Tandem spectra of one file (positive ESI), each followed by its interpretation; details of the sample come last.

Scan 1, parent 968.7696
67.0546 [98] "C5H7+"
69.0703 [30] "C5H9+"
79.0544 [64] "C6H7+"
81.0702 [100] "C6H9+"
83.0860 [16] "C6H11+"
91.0546 [68] "C7H7+"
91.9492 [26]
93.0703 [71] "C7H9+"
95.0858 [98] "C7H11+"
97.0654 [17] "C6H9O+"
97.1017 [16] "C7H13+"
105.0706 [53] "C8H9+"
107.0858 [57] "C8H11+"
109.1017 [41] "C8H13+"
117.0704 [19] "C9H9+"
119.0861 [41] "C9H11+"
121.1017 [63] "C9H13+"
123.1170 [26] "C9H15+"
129.0697 [19] "C10H9+"
131.0861 [47] "C10H11+"
133.1017 [60] "C10H13+"
135.1175 [45] "C10H15+"
145.1019 [24] "C11H13+"
147.1178 [40] "C11H15+"
159.1172 [26] "C12H15+"
161.1332 [24] "C12H17+"
163.1489 [18] "C12H19+"
171.1170 [19] "C13H15+"
173.1329 [27] "C13H17+"
175.1489 [17] "C13H19+"
201.1642 [18] "C15H21+"
203.1808 [27] "C15H23+"
263.2395 [13] "C18H31O+"
337.2747 [34] "C21H37O3+"
623.5049 [54] "C41H67O4+"
647.5020 [28] "C43H67O4+"
-> triacylglycerol; TG 60:12; C63H98O6; [M+NH4]+. Only the total of carbons and double bonds is known. Observed at 19.1 min. Energy setting: 27.5.

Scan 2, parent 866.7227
67.0547 [44] "C5H7+"
69.0703 [37] "C5H9+"
71.0858 [33] "C5H11+"
79.0545 [21] "C6H7+"
81.0703 [79] "C6H9+"
83.0859 [36] "C6H11+"
85.1015 [25] "C6H13+"
91.0543 [34] "C7H7+"
91.9502 [28]
93.0701 [46] "C7H9+"
95.0858 [100] "C7H11+"
97.1015 [32] "C7H13+"
105.0705 [23] "C8H9+"
107.0859 [26] "C8H11+"
109.1015 [77] "C8H13+"
117.0705 [21] "C9H9+"
119.0861 [34] "C9H11+"
121.1015 [53] "C9H13+"
123.1173 [29] "C9H15+"
131.0860 [30] "C10H11+"
133.1017 [28] "C10H13+"
135.1167 [32] "C10H15+"
147.1174 [13] "C11H15+"
149.1330 [19] "C11H17+"
163.1487 [13] "C12H19+"
171.1180 [15] "C13H15+"
173.1336 [15] "C13H17+"
183.1748 [29] "C12H23O+"
203.1806 [15] "C15H23+"
257.2122 [42] "C15H29O3+"
339.2909 [14] "C21H39O3+"
519.4433 [18] "C33H59O4+"
521.4596 [80] "C33H61O4+"
545.4552 [26] "C35H61O4+"
567.4409 [13] "C37H59O4+"
649.5237 [15] "C43H69O4+"
-> Lipid: TG 52:7 (C55H92O6, [M+NH4]+). Observed at 19.1 min. Energy setting: 27.5.

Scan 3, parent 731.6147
51.9345 [4]
57.0704 [9] "C4H9+"
71.0859 [10] "C5H11+"
81.0704 [7] "C6H9+"
85.1016 [10] "C6H13+"
91.9510 [17]
95.0860 [12] "C7H11+"
97.1025 [4] "C7H13+"
109.1015 [10] "C8H13+"
183.1744 [5] "C12H23O+"
271.1697 [5]
340.9202 [4]
345.0798 [5]
372.1302 [4]
439.3778 [10]
467.4105 [15]
481.4262 [16]
489.3956 [9] "C29H54NaO4+"
503.4093 [11] "C30H56NaO4+"
509.4582 [24]
531.4390 [19] "C32H60NaO4+"
637.5458 [4] "C39H73O6+ loss of C5H11Na"
731.6199 [100] "C44H84NaO6+ precursor"
-> Best ion formula, uncertain: C44H84NaO6+. Observed at 19.2 min. Energy setting: 27.5.

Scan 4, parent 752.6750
57.0704 [49] "C4H9+"
67.0548 [22] "C5H7+"
69.0705 [29] "C5H9+"
71.0858 [52] "C5H11+"
81.0703 [45] "C6H9+"
83.0860 [30] "C6H11+"
85.1014 [32] "C6H13+"
91.9508 [30]
95.0858 [84] "C7H11+"
97.1020 [26] "C7H13+"
109.1018 [61] "C8H13+"
111.1174 [14] "C8H15+"
121.1021 [14] "C9H13+"
123.1179 [21] "C9H15+"
135.1181 [8] "C10H15+"
137.1335 [11] "C10H17+"
142.1578 [7]
151.1491 [9] "C11H19+"
165.1646 [7] "C12H21+"
183.1753 [42] "C12H23O+"
208.8365 [7]
211.2075 [23] "C14H27O+"
243.7729 [7]
389.3864 [9]
439.3807 [26] "C27H51O4+"
453.3960 [34] "C28H53O4+"
467.4110 [59] "C29H55O4+"
479.4112 [10] "C30H55O4+"
481.4281 [18] "C30H57O4+"
493.4243 [12] "C31H57O4+"
507.4425 [74] "C32H59O4+"
521.4601 [27] "C33H61O4+"
535.4745 [100] "C34H63O4+"
563.5089 [8] "C36H67O4+ loss of C10H23NO2"
565.4978 [8]
736.3120 [9]
-> Level 3: TG 43:1 | C46H86O6 | [M+NH4]+. Sum composition; the individual chains are not resolved. Observed at 19.2 min. Energy setting: 27.5.

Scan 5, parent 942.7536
67.0549 [64] "C5H7+"
69.0703 [39] "C5H9+"
79.0547 [50] "C6H7+"
81.0701 [99] "C6H9+"
83.0861 [44] "C6H11+"
91.0549 [68] "C7H7+"
91.9483 [35]
91.9542 [33]
93.0703 [72] "C7H9+"
95.0860 [100] "C7H11+"
97.1016 [36] "C7H13+"
105.0708 [69] "C8H9+"
107.0864 [36] "C8H11+"
109.1022 [45] "C8H13+"
117.0708 [33] "C9H9+"
119.0856 [80] "C9H11+"
121.1021 [52] "C9H13+"
123.1179 [32] "C9H15+"
131.0864 [55] "C10H11+"
133.1025 [50] "C10H13+"
135.1173 [39] "C10H15+"
145.1019 [20] "C11H13+"
147.1177 [25] "C11H15+"
159.1178 [21] "C12H15+"
161.1346 [27]
171.1181 [33] "C13H15+"
201.1652 [33] "C15H21+"
203.1810 [53] "C15H23+"
287.2397 [21] "C20H31O+"
311.2604 [34] "C19H35O3+"
317.2119 [23] "C20H29O3+"
337.2745 [38] "C21H37O3+"
355.7780 [23]
597.4835 [20]
621.4901 [49] "C41H65O4+"
881.4824 [20]
-> C61H100NO6+; most likely C61H96O6 as [M+NH4]+. No structure assigned. Class: Glycerolipids. Estimated probability 0.96. Observed at 19.2 min. Energy setting: 27.5.

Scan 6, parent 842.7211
67.0546 [58] "C5H7+"
69.0703 [31] "C5H9+"
71.0858 [23] "C5H11+"
79.0546 [12] "C6H7+"
81.0702 [89] "C6H9+"
83.0858 [41] "C6H11+"
85.1016 [19] "C6H13+"
91.9492 [14]
93.0704 [31] "C7H9+"
95.0858 [100] "C7H11+"
97.1014 [25] "C7H13+"
107.0859 [27] "C8H11+"
109.1015 [58] "C8H13+"
111.1174 [14] "C8H15+"
119.0857 [24] "C9H11+"
121.1016 [49] "C9H13+"
123.1173 [41] "C9H15+"
133.1014 [14] "C10H13+"
135.1173 [51] "C10H15+"
137.1331 [17] "C10H17+"
147.1175 [15] "C11H15+"
149.1332 [22] "C11H17+"
161.1336 [15] "C12H17+"
163.1490 [15] "C12H19+"
237.2219 [13] "C16H29O+"
261.2231 [20] "C18H29O+"
263.2374 [17] "C18H31O+"
311.2586 [13] "C19H35O3+"
337.2739 [24] "C21H37O3+"
497.4455 [12]
519.4447 [12] "C33H59O4+"
545.4581 [86] "C35H61O4+"
547.4721 [51] "C35H63O4+"
571.4741 [55] "C37H63O4+"
573.4896 [19] "C37H65O4+"
599.5027 [29] "C39H67O4+"
-> triacylglycerol; TG 50:5; C53H92O6; [M+NH4]+. Sum composition; the individual chains are not resolved. Observed at 19.2 min. Energy setting: 27.5.

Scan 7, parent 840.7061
67.0547 [20] "C5H7+"
69.0702 [18] "C5H9+"
71.0859 [45] "C5H11+"
79.0545 [13] "C6H7+"
81.0702 [38] "C6H9+"
83.0859 [21] "C6H11+"
85.1016 [31] "C6H13+"
91.0546 [15] "C7H7+"
91.9499 [17]
93.0703 [16] "C7H9+"
95.0859 [58] "C7H11+"
97.1014 [18] "C7H13+"
105.0704 [10] "C8H9+"
107.0860 [9] "C8H11+"
109.1015 [42] "C8H13+"
117.0704 [12] "C9H9+"
119.0860 [16] "C9H11+"
121.1019 [11] "C9H13+"
123.1174 [17] "C9H15+"
131.0856 [18] "C10H11+"
133.1017 [11] "C10H13+"
145.1018 [9] "C11H13+"
157.1019 [7] "C12H13+"
159.1174 [8] "C12H15+"
171.1174 [7] "C13H15+"
183.1179 [7] "C14H15+"
183.1755 [23] "C12H23O+"
185.1325 [7] "C14H17+"
211.2069 [10] "C14H27O+"
239.2386 [10] "C16H31O+"
293.2286 [9] "C22H29+"
313.2723 [7]
495.3759 [7]
495.4431 [100] "C31H59O4+"
567.4416 [20] "C37H59O4+"
623.5041 [13] "C41H67O4+"
-> Level 3: TG 50:6 | C53H90O6 | [M+NH4]+. Observed at 19.2 min. Energy setting: 27.5.

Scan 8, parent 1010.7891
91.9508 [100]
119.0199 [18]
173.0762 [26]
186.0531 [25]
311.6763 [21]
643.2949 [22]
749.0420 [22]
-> Not annotated. Observed at 19.2 min. Energy setting: 27.5.

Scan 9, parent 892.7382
67.0546 [62] "C5H7+"
69.0702 [39] "C5H9+"
71.0858 [20] "C5H11+"
79.0545 [27] "C6H7+"
81.0702 [100] "C6H9+"
83.0858 [41] "C6H11+"
85.1015 [15] "C6H13+"
91.0544 [31] "C7H7+"
91.9505 [19]
93.0703 [49] "C7H9+"
95.0859 [93] "C7H11+"
97.1015 [25] "C7H13+"
105.0703 [20] "C8H9+"
107.0860 [28] "C8H11+"
109.1016 [54] "C8H13+"
117.0706 [15] "C9H9+"
119.0860 [31] "C9H11+"
121.1016 [51] "C9H13+"
123.1172 [34] "C9H15+"
131.0858 [26] "C10H11+"
133.1016 [36] "C10H13+"
135.1174 [37] "C10H15+"
137.1330 [19] "C10H17+"
145.1017 [17] "C11H13+"
147.1173 [17] "C11H15+"
149.1331 [15] "C11H17+"
159.1176 [16] "C12H15+"
161.1330 [14] "C12H17+"
203.1807 [17] "C15H23+"
237.2225 [14] "C16H29O+"
337.2741 [25] "C21H37O3+"
547.4739 [93] "C35H63O4+"
571.4712 [22] "C37H63O4+"
573.4874 [20] "C37H65O4+"
595.4705 [17] "C39H63O4+"
621.4868 [15] "C41H65O4+"
-> Level 3: TG 54:8 | C57H94O6 | [M+NH4]+. Observed at 19.2 min. Energy setting: 27.5.

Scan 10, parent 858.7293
91.9515 [17]
112.0949 [5]
184.0740 [100] "C5H15NO4P+"
277.6971 [4]
603.2265 [6]
819.7751 [6]
-> [M+H]+ of PC O-42:1, C50H100NO7P (rule-based lipid annotation). Observed at 19.2 min. Energy setting: 27.5.

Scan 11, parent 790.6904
57.0705 [40] "C4H9+"
67.0546 [20] "C5H7+"
69.0702 [13] "C5H9+"
71.0860 [40] "C5H11+"
79.0545 [11] "C6H7+"
81.0703 [42] "C6H9+"
83.0857 [33] "C6H11+"
85.0655 [11] "C5H9O+"
85.1014 [31] "C6H13+"
91.9535 [23]
93.0703 [15] "C7H9+"
95.0859 [64] "C7H11+"
97.1018 [14] "C7H13+"
107.0860 [13] "C8H11+"
109.1017 [45] "C8H13+"
111.1174 [11] "C8H15+"
121.1018 [23] "C9H13+"
123.1175 [19] "C9H15+"
135.1173 [21] "C10H15+"
163.1486 [9] "C12H19+"
173.1324 [9] "C13H17+"
183.1749 [33] "C12H23O+"
184.0740 [16]
205.1961 [12] "C15H25+"
211.2066 [14] "C14H27O+"
243.2131 [10] "C18H27+"
257.2128 [37] "C15H29O3+"
271.2437 [12] "C20H31+"
285.2427 [31] "C17H33O3+"
467.4111 [100] "C29H55O4+"
493.4259 [14] "C31H57O4+"
495.4421 [29] "C31H59O4+"
517.4240 [9] "C33H57O4+"
521.4572 [15] "C33H61O4+"
545.4571 [21] "C35H61O4+"
573.4871 [19] "C37H65O4+"
-> Lipid: TG 46:3 (C49H88O6, [M+NH4]+). Observed at 19.3 min. Energy setting: 27.5.

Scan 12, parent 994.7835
69.0702 [29] "C5H9+"
79.0544 [57] "C6H7+"
81.0702 [100] "C6H9+"
83.0859 [18] "C6H11+"
91.0545 [66] "C7H7+"
91.9495 [41]
93.0702 [98] "C7H9+"
95.0860 [74] "C7H11+"
97.1015 [15] "C7H13+"
105.0705 [49] "C8H9+"
107.0862 [42] "C8H11+"
109.1018 [41] "C8H13+"
117.0705 [44] "C9H9+"
119.0860 [73] "C9H11+"
121.1017 [46] "C9H13+"
123.1171 [19] "C9H15+"
129.0700 [17] "C10H9+"
131.0859 [54] "C10H11+"
133.1017 [69] "C10H13+"
135.1176 [33] "C10H15+"
143.0860 [25] "C11H11+"
145.1019 [36] "C11H13+"
147.1175 [30] "C11H15+"
157.1024 [23] "C12H13+"
159.1180 [42] "C12H15+"
161.1332 [24] "C12H17+"
171.1179 [24] "C13H15+"
175.1141 [14]
175.1484 [14] "C13H19+"
199.1501 [15] "C15H19+"
201.1644 [19] "C15H21+"
203.1805 [27] "C15H23+"
282.2821 [17] "C18H36NO+"
647.5038 [17] "C43H67O4+"
649.5231 [27] "C43H69O4+"
900.8982 [15]
-> Best ion formula, uncertain: C65H104NO6+. Observed at 19.3 min. Energy setting: 27.5.

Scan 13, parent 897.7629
67.0547 [66] "C5H7+"
69.0702 [23] "C5H9+"
71.0861 [19] "C5H11+"
79.0547 [28] "C6H7+"
81.0702 [85] "C6H9+"
83.0859 [46] "C6H11+"
85.1016 [21] "C6H13+"
91.0547 [23] "C7H7+"
91.9497 [48]
93.0704 [35] "C7H9+"
95.0859 [76] "C7H11+"
97.1013 [17] "C7H13+"
105.0705 [21] "C8H9+"
107.0859 [20] "C8H11+"
109.1019 [49] "C8H13+"
119.0865 [28] "C9H11+"
121.1021 [40] "C9H13+"
123.1176 [27] "C9H15+"
133.1019 [20] "C10H13+"
135.1175 [30] "C10H15+"
137.1335 [23] "C10H17+"
147.1177 [17] "C11H15+"
285.2442 [20] "C17H33O3+"
327.2298 [23] "C17H31N2O4+"
351.2310 [43]
384.3821 [16]
547.4744 [53] "C35H63O4+"
569.4593 [70] "C37H61O4+"
571.4735 [45]
593.4551 [100] "C34H61N2O6+"
595.4749 [24] "C39H63O4+"
598.4910 [22]
600.5001 [24] "C38H66NO4+"
617.4579 [56] "C36H61N2O6+"
647.5049 [69] "C38H67N2O6+"
669.4890 [84]
-> The ion is C56H101N2O6+. This ion alone may not settle the call. Estimated probability 0.91. Observed at 19.3 min. Energy setting: 27.5.

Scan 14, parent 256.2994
54.0546 [1]
60.0813 [2] "C3H10N+ loss of C14H28"
92.9406 [1]
256.3007 [100] "C17H38N+ precursor"
-> The ion is C17H38N+. Class: Organonitrogen compounds. Estimated probability 0.98. Observed at 19.3 min. Energy setting: 27.5.
Chance of each structure for C17H38N [M]+: Trimethyltetradecylammonium, CCCCCCCCCCCCCC[N+](C)(C)C 46%; none of these 54%

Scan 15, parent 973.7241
79.0546 [3] "C6H7+"
81.0704 [6] "C6H9+"
91.0544 [5] "C7H7+"
91.9499 [9]
93.0706 [6] "C7H9+"
95.0863 [9] "C7H11+"
105.0707 [3] "C8H9+"
107.0860 [4] "C8H11+"
109.1020 [3] "C8H13+"
111.1171 [3] "C8H15+"
119.0864 [6] "C9H11+"
121.1021 [6] "C9H13+"
131.0860 [4] "C10H11+"
133.1024 [3] "C10H13+"
135.1185 [3]
141.9833 [3]
145.1025 [3] "C11H13+"
185.9188 [3]
203.1813 [3] "C15H23+"
339.2923 [6] "C21H39O3+"
351.2326 [9]
421.4951 [3]
457.3323 [2]
544.5839 [3]
623.5106 [5]
643.4739 [4]
645.4875 [27]
647.5206 [3]
649.5183 [5]
669.4876 [14]
671.5037 [17]
691.4740 [8]
693.4868 [5]
973.7294 [100] "C63H98NaO6+ precursor"
-> C63H98NaO6+; most likely C63H98O6 as [M+Na]+. No structure assigned. Class: Glycerolipids. Estimated probability 0.92. Observed at 19.4 min. Energy setting: 27.5.

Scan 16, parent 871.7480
81.0702 [100] "C6H9+"
83.0855 [67] "C6H11+"
91.9487 [81]
91.9547 [97]
93.0704 [73] "C7H9+"
95.0859 [63] "C7H11+"
136.1206 [36]
172.9980 [39]
442.0602 [41]
574.4865 [46] "C36H64NO4+"
-> The ion is C54H99N2O6+. This ion alone may not settle the call. Estimated probability 0.93. Observed at 19.4 min. Energy setting: 27.5.

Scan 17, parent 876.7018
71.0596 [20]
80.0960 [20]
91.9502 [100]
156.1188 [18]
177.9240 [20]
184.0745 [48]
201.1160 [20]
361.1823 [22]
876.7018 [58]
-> No annotation. Observed at 19.4 min. Energy setting: 27.5.

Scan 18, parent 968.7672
67.0545 [65] "C5H7+"
69.0703 [42] "C5H9+"
79.0546 [53] "C6H7+"
81.0701 [89] "C6H9+"
83.0857 [38] "C6H11+"
91.0546 [77] "C7H7+"
91.9474 [23]
91.9537 [43]
93.0702 [98] "C7H9+"
95.0860 [100] "C7H11+"
97.0653 [23] "C6H9O+"
97.1015 [25] "C7H13+"
105.0703 [60] "C8H9+"
107.0861 [45] "C8H11+"
109.1018 [52] "C8H13+"
117.0706 [40] "C9H9+"
119.0859 [64] "C9H11+"
121.1018 [51] "C9H13+"
123.1173 [17] "C9H15+"
129.0705 [27] "C10H9+"
131.0862 [72] "C10H11+"
133.1017 [45] "C10H13+"
135.1174 [33] "C10H15+"
143.0861 [20] "C11H11+"
145.1019 [40] "C11H13+"
147.1176 [26] "C11H15+"
161.1336 [21] "C12H17+"
173.1330 [20] "C13H17+"
175.1492 [19] "C13H19+"
197.1330 [18] "C15H17+"
201.1645 [32] "C15H21+"
337.2743 [20] "C21H37O3+"
339.2899 [50] "C21H39O3+"
621.4846 [20]
623.5000 [20]
900.7064 [45] "C58H94NO6+ loss of C5H8"
-> The ion is C63H102NO6+. Class: Glycerolipids. Estimated probability 1.00. Observed at 19.4 min. Energy setting: 27.5.

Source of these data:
MS platform: Thermo Q Exactive Orbitrap
Run type: pooled QC
Sample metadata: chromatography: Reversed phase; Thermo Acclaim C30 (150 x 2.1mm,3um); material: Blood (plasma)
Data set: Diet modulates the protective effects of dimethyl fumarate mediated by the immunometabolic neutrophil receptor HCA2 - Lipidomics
